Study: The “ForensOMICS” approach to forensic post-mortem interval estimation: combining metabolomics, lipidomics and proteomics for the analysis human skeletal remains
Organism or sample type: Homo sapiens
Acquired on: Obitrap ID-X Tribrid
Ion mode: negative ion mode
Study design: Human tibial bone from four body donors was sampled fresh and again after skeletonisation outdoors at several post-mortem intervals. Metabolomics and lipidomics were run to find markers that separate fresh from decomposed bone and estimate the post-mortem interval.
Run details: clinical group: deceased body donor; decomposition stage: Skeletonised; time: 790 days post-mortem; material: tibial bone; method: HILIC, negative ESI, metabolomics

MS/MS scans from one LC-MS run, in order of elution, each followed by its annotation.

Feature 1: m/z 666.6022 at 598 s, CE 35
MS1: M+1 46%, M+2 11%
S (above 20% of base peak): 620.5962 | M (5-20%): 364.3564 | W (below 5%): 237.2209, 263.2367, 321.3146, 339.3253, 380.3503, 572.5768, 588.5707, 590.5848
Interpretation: Composition C41H80NO5-; not identified further.
Peak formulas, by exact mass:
- 321.3146 = C22H41O-
- 364.3564 = C24H46NO-
- 620.5962 = C40H78NO3- (CH2O2 lost)

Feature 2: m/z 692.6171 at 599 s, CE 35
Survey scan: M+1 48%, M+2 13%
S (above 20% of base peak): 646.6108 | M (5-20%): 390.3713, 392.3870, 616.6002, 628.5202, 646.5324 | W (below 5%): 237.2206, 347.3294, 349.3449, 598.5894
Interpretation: Composition C43H82NO5-; not identified further.
Peak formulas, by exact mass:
- 349.3449 = C24H45O-
- 390.3713 = C26H48NO-
- 392.3870 = C26H50NO-
- 598.5894 = C41H76NO- (C2H6O4 lost)
- 616.6002 = C41H78NO2- (C2H4O3 lost)
- 646.6108 = C42H80NO3- (CH2O2 lost)

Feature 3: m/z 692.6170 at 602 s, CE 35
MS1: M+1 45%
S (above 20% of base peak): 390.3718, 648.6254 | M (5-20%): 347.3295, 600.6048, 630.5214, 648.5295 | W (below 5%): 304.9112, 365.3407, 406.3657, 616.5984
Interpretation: Composition C43H82NO5-; not identified further.
Peak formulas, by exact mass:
- 347.3295 = C24H43O-
- 390.3718 = C26H48NO-
- 600.6048 = C41H78NO- (C2H4O4 lost)
- 648.6254 = C42H82NO3- (CO2 lost)

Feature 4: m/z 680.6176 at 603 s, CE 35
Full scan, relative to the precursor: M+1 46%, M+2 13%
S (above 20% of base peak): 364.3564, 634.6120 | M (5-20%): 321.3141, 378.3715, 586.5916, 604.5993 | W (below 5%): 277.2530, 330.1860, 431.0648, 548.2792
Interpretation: Composition C42H82NO5-; not identified further.
Peak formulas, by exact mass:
- 277.2530 = C19H33O-
- 321.3141 = C22H41O-
- 364.3564 = C24H46NO-
- 378.3715 = C25H48NO-
- 586.5916 = C40H76NO- (C2H6O4 lost)
- 604.5993 = C40H78NO2- (C2H4O3 lost)
- 634.6120 = C41H80NO3- (CH2O2 lost)

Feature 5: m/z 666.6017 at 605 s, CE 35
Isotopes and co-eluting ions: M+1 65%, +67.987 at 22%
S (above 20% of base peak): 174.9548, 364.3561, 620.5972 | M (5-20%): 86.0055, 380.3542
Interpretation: Composition C41H80NO5-; not identified further. Likely class: Sphingolipids.
Peak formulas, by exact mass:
- 364.3561 = C24H46NO-
- 380.3542 = C24H46NO2-
- 620.5972 = C40H78NO3- (CH2O2 lost)

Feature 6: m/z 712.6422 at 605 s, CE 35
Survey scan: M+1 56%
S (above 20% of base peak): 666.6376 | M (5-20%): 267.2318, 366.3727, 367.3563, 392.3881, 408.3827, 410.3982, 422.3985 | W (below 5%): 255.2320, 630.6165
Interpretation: Composition C43H86NO6-; not identified further.
Peak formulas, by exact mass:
- 255.2320 = C16H31O2-
- 267.2318 = C17H31O2-
- 366.3727 = C24H48NO-
- 367.3563 = C24H47O2-
- 392.3881 = C26H50NO-
- 408.3827 = C26H50NO2-
- 410.3982 = C26H52NO2-
- 422.3985 = C27H52NO2-
- 630.6165 = C42H80NO2- (CH6O4 lost)
- 666.6376 = C42H84NO4- (CH2O2 lost)

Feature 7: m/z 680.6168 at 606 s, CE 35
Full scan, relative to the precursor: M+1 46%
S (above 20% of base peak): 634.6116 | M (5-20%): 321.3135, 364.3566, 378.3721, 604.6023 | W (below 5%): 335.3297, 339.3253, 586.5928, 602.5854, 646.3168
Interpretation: Composition C42H82NO5-; not identified further. Likely class: Sphingolipids.
Peak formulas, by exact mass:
- 321.3135 = C22H41O-
- 335.3297 = C23H43O-
- 364.3566 = C24H46NO-
- 378.3721 = C25H48NO-
- 586.5928 = C40H76NO- (C2H6O4 lost)
- 602.5854 = C40H76NO2- (C2H6O3 lost)
- 604.6023 = C40H78NO2- (C2H4O3 lost)
- 634.6116 = C41H80NO3- (CH2O2 lost)

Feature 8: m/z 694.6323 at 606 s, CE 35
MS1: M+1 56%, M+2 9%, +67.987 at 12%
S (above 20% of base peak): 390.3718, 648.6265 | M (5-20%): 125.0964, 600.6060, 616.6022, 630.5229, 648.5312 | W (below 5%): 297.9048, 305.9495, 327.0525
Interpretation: Composition C43H84NO5-; not identified further. Likely class: Sphingolipids.
Peak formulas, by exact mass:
- 125.0964 = C8H13O-
- 390.3718 = C26H48NO-
- 600.6060 = C41H78NO- (C2H6O4 lost)
- 616.6022 = C41H78NO2- (C2H6O3 lost)
- 648.6265 = C42H82NO3- (CH2O2 lost)

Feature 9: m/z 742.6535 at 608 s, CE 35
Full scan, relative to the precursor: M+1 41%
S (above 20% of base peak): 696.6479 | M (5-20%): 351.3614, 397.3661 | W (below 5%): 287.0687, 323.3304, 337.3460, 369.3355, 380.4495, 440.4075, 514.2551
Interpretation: Composition C44H88NO7-; not identified further.
Peak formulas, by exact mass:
- 351.3614 = C24H47O-
- 397.3661 = C25H49O3-
- 696.6479 = C43H86NO5- (CH2O2 lost)

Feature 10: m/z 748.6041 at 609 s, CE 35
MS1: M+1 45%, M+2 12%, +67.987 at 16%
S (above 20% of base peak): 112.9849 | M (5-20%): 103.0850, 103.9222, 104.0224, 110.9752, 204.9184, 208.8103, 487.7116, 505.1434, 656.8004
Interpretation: Composition C43H83NNaO7-; not identified further. Another ion of the same compound would help confirm this.
Peak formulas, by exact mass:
- 112.9849 = C2H2NaO4-

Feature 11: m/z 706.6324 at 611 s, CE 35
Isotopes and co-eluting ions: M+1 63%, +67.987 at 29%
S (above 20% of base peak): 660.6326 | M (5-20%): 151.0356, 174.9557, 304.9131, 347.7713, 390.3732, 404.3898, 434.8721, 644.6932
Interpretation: Likely formula C43H83NO3 ([M+HCOO]-, ion C44H84NO5-).
Peak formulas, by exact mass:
- 390.3732 = C26H48NO-
- 404.3898 = C27H50NO-
- 660.6326 = C43H82NO3- (CH2O2 lost)

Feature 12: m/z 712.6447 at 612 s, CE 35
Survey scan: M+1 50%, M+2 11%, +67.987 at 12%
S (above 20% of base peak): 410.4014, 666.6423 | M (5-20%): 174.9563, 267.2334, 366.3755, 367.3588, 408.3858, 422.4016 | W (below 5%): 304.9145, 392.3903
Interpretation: Composition C43H86NO6-; not identified further.
Peak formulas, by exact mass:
- 267.2334 = C17H31O2-
- 366.3755 = C24H48NO-
- 367.3588 = C24H47O2-
- 408.3858 = C26H50NO2-
- 410.4014 = C26H52NO2-
- 422.4016 = C27H52NO2-
- 666.6423 = C42H84NO4- (CH2O2 lost)

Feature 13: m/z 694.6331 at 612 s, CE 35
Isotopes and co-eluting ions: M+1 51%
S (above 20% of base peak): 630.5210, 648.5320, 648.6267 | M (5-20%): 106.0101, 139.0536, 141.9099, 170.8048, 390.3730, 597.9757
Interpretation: Composition C43H84NO5-; not identified further.
Peak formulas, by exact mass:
- 139.0536 = C11H7-
- 390.3730 = C26H48NO-
- 648.6267 = C42H82NO3- (CH2O2 lost)

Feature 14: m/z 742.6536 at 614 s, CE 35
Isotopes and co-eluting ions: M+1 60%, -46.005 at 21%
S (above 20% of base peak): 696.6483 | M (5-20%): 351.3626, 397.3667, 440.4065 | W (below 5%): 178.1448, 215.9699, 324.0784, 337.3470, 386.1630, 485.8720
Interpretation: Composition C44H88NO7-; not identified further.
Peak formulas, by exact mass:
- 337.3470 = C23H45O-
- 351.3626 = C24H47O-
- 397.3667 = C25H49O3-
- 440.4065 = C27H54NO3-
- 696.6483 = C43H86NO5- (CH2O2 lost)

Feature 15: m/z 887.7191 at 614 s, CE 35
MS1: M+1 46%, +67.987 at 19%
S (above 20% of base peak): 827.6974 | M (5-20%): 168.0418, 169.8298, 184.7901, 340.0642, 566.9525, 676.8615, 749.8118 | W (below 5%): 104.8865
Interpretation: SM 44:1;O2, C49H99N2O6P, [M+HCOO]-; sphingomyelin by its class-specific fragments.
Peak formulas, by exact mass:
- 168.0418 = C4H11NO4P-
- 827.6974 = C48H96N2O6P- (C2H4O2 lost)

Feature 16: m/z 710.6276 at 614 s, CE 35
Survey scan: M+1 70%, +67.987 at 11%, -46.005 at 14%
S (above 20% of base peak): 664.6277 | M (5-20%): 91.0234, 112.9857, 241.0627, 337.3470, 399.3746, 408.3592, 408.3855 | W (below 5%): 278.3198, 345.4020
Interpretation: Composition C43H84NO6-; not identified further.
Peak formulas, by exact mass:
- 337.3470 = C23H45O-
- 408.3855 = C26H50NO2-
- 664.6277 = C42H82NO4- (CH2O2 lost)

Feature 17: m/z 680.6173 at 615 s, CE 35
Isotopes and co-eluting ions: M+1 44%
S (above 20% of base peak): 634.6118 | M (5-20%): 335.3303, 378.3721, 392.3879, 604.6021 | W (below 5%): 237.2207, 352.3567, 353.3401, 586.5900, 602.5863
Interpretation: Composition C42H82NO5-; not identified further.
Peak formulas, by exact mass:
- 335.3303 = C23H43O-
- 352.3567 = C23H46NO-
- 378.3721 = C25H48NO-
- 392.3879 = C26H50NO-
- 604.6021 = C40H78NO2- (C2H4O3 lost)
- 634.6118 = C41H80NO3- (CH2O2 lost)

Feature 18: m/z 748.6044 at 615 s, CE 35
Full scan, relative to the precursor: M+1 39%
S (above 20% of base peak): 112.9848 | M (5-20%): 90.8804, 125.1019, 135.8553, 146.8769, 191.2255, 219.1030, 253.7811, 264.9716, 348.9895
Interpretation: Composition C43H83NNaO7-; not identified further. Another ion of the same compound would help confirm this.
Peak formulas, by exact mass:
- 112.9848 = C2H2NaO4-
- 219.1030 = C13H15O3-

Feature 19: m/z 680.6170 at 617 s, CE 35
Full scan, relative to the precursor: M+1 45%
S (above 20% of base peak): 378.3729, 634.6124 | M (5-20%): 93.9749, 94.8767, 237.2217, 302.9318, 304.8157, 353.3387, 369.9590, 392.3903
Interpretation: Composition C42H82NO5-; not identified further. Likely class: Sphingolipids.
Peak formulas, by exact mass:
- 237.2217 = C16H29O-
- 353.3387 = C23H45O2-
- 378.3729 = C25H48NO-
- 392.3903 = C26H50NO-
- 634.6124 = C41H80NO3- (CH2O2 lost)

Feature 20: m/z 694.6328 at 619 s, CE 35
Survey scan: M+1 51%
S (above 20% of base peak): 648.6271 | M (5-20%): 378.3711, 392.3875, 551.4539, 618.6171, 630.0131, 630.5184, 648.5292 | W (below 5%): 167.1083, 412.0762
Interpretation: Composition C43H84NO5-; not identified further.
Peak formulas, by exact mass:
- 167.1083 = C10H15O2-
- 378.3711 = C25H48NO-
- 392.3875 = C26H50NO-
- 618.6171 = C41H80NO2- (C2H4O3 lost)
- 648.6271 = C42H82NO3- (CH2O2 lost)

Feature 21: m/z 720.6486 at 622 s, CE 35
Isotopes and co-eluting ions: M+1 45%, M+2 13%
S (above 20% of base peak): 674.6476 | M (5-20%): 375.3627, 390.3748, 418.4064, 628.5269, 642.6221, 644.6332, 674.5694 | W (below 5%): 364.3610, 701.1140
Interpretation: Composition C45H86NO5-; not identified further. Likely class: Sphingolipids.
Peak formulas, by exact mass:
- 375.3627 = C26H47O-
- 390.3748 = C26H48NO-
- 418.4064 = C28H52NO-
- 642.6221 = C43H80NO2- (C2H6O3 lost)
- 644.6332 = C43H82NO2- (C2H4O3 lost)
- 674.6476 = C44H84NO3- (CH2O2 lost)

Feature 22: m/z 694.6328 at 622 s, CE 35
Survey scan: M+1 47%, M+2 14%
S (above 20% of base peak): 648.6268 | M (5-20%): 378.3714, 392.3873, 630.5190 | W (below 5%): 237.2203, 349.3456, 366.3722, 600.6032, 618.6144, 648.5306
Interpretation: Composition C43H84NO5-; not identified further.
Peak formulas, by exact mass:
- 349.3456 = C24H45O-
- 366.3722 = C24H48NO-
- 378.3714 = C25H48NO-
- 392.3873 = C26H50NO-
- 600.6032 = C41H78NO- (C2H6O4 lost)
- 648.6268 = C42H82NO3- (CH2O2 lost)

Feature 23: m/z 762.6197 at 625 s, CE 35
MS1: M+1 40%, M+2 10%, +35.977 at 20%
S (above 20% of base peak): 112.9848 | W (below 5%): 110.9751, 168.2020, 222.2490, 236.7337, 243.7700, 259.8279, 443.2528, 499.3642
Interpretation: Composition C44H85NNaO7-; not identified further. Another ion of the same compound would help confirm this.
Peak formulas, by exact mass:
- 112.9848 = C2H2NaO4-

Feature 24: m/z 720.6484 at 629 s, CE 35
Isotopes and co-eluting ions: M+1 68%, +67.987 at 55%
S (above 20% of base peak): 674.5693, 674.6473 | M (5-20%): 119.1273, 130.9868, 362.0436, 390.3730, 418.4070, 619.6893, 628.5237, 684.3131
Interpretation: Composition C45H86NO5-; not identified further.
Peak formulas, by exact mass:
- 390.3730 = C26H48NO-
- 418.4070 = C28H52NO-
- 674.6473 = C44H84NO3- (CH2O2 lost)

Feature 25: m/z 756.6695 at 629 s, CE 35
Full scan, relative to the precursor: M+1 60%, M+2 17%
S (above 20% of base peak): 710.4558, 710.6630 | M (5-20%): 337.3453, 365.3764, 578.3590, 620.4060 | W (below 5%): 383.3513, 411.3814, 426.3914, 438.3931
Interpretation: Composition C45H90NO7-; not identified further.
Peak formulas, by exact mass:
- 337.3453 = C23H45O-
- 365.3764 = C25H49O-
- 383.3513 = C24H47O3-
- 411.3814 = C26H51O3-
- 438.3931 = C27H52NO3-
- 710.6630 = C44H88NO5- (CH2O2 lost)

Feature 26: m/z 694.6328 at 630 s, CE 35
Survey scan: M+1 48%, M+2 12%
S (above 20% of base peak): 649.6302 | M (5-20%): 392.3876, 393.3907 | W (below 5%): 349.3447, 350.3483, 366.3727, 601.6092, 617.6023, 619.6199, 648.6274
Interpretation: Composition C43H84NO5-; not identified further. Likely class: Sphingolipids.
Peak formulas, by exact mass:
- 392.3876 = C26H50NO-

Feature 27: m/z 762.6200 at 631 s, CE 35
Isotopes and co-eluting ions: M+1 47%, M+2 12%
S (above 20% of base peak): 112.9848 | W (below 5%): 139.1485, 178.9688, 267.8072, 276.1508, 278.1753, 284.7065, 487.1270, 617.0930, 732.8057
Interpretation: Composition C44H85NNaO7-; not identified further. Another ion of the same compound would help confirm this.
Peak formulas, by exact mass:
- 112.9848 = C2H2NaO4-

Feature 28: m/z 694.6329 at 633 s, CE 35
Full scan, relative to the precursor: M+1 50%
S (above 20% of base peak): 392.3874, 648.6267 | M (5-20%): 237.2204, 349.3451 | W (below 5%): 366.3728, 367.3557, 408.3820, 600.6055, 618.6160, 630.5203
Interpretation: Composition C43H84NO5-; not identified further.
Peak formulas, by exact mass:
- 237.2204 = C16H29O-
- 349.3451 = C24H45O-
- 367.3557 = C24H47O2-
- 392.3874 = C26H50NO-
- 618.6160 = C41H80NO2- (C2H4O3 lost)
- 648.6267 = C42H82NO3- (CH2O2 lost)

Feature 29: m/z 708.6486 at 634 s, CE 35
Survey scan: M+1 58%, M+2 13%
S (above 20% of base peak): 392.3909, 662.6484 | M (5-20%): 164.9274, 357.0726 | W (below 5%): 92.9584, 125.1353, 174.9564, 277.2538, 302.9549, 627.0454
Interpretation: Likely formula C43H85NO3 ([M+HCOO]-, ion C44H86NO5-).
Peak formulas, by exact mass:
- 277.2538 = C19H33O-
- 392.3909 = C26H50NO-
- 662.6484 = C43H84NO3- (CH2O2 lost)

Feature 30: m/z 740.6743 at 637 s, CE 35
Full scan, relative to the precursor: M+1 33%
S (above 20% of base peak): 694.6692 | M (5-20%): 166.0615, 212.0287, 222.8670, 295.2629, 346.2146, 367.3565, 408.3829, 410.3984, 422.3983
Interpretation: Composition C45H90NO6-; not identified further.
Peak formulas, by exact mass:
- 295.2629 = C19H35O2-
- 367.3565 = C24H47O2-
- 408.3829 = C26H50NO2-
- 410.3984 = C26H52NO2-
- 422.3983 = C27H52NO2-
- 694.6692 = C44H88NO4- (CH2O2 lost)

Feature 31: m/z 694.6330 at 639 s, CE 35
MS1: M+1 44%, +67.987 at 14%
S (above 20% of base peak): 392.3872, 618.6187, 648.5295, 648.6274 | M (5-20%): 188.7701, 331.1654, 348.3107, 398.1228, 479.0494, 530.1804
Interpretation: Composition C43H84NO5-; not identified further.
Peak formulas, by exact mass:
- 348.3107 = C19H42NO4-
- 392.3872 = C26H50NO-
- 618.6187 = C41H80NO2- (C2H4O3 lost)
- 648.6274 = C42H82NO3- (CH2O2 lost)

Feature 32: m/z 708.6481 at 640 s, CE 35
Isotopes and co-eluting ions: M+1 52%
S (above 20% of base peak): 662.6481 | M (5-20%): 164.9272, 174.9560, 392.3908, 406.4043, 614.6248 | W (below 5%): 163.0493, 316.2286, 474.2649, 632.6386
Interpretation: Likely formula C43H85NO3 ([M+HCOO]-, ion C44H86NO5-).
Peak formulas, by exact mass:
- 392.3908 = C26H50NO-
- 406.4043 = C27H52NO-
- 614.6248 = C42H80NO- (C2H6O4 lost)
- 662.6481 = C43H84NO3- (CH2O2 lost)

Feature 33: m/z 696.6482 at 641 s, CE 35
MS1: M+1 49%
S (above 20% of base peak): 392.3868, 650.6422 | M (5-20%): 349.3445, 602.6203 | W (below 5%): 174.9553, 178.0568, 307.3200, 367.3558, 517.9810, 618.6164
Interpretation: C42H85NO3, [M+HCOO]-: Cer 42:0;O2 or an isomer (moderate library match).
Peak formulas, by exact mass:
- 349.3445 = C24H45O-
- 367.3558 = C24H47O2-
- 392.3868 = C26H50NO-
- 602.6203 = C41H80NO- (C2H6O4 lost)
- 618.6164 = C41H80NO2- (C2H6O3 lost)
- 650.6422 = C42H84NO3- (CH2O2 lost)

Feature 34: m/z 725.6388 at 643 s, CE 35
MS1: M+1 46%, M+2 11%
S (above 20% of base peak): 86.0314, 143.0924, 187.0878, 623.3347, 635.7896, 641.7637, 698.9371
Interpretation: No annotation.

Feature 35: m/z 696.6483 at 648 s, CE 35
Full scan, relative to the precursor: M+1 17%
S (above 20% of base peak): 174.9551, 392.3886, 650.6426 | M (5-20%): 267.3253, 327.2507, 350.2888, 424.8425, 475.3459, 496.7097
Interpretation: Composition C43H86NO5-; not identified further.
Peak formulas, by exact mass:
- 327.2507 = C19H35O4-
- 350.2888 = C18H40NO5-
- 392.3886 = C26H50NO-
- 650.6426 = C42H84NO3- (CH2O2 lost)

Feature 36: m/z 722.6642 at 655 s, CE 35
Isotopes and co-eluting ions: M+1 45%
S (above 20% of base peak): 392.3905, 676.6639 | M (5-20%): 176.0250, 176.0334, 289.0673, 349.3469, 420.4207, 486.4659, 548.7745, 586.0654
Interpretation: Likely formula C44H87NO3 ([M+HCOO]-, ion C45H88NO5-).
Peak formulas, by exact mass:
- 349.3469 = C24H45O-
- 392.3905 = C26H50NO-
- 420.4207 = C28H54NO-
- 676.6639 = C44H86NO3- (CH2O2 lost)

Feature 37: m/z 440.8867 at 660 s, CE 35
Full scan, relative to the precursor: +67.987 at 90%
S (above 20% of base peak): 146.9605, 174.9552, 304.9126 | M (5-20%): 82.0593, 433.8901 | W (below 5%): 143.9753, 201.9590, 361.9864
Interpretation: Not annotated.

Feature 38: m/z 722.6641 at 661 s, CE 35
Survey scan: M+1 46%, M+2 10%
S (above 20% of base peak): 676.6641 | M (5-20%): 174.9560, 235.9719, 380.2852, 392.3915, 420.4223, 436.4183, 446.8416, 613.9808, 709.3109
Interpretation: Likely formula C44H87NO3 ([M+HCOO]-, ion C45H88NO5-).
Peak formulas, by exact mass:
- 392.3915 = C26H50NO-
- 420.4223 = C28H54NO-
- 436.4183 = C28H54NO2-
- 676.6641 = C44H86NO3- (CH2O2 lost)

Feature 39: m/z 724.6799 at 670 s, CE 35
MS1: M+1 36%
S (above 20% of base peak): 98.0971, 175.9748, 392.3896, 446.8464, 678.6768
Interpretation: Composition C45H90NO5-; not identified further.
Peak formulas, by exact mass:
- 98.0971 = C6H12N-
- 392.3896 = C26H50NO-
- 678.6768 = C44H88NO3- (CH2O2 lost)
